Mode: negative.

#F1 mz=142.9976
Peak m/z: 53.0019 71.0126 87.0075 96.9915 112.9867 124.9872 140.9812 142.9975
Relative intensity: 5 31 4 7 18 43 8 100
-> Composition C5H3O5-; not identified further. Estimated probability 0.91. Eluted at 243 s. CE 30.

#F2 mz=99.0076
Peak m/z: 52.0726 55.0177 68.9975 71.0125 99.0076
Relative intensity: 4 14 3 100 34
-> Composition C4H3O3-; not identified further. Estimated probability 0.91. Eluted at 244 s. CE 30.

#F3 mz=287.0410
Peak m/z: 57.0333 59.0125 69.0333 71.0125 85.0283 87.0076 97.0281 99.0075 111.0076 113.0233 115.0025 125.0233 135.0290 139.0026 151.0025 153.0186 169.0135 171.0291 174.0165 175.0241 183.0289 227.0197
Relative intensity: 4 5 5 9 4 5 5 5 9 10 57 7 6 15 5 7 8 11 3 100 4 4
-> Tentative composition C11H11O9-. Estimated probability 0.76. Eluted at 246 s. CE 30.

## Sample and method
Organism: Arabidopsis thaliana
MS platform: Thermo Q Exactive HF hybrid Orbitrap
Preparation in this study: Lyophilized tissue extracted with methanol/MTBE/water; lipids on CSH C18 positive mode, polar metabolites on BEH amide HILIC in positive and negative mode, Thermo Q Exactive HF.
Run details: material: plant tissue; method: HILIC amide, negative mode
Title: Arabidopsis Nit1 knockout metabolomics
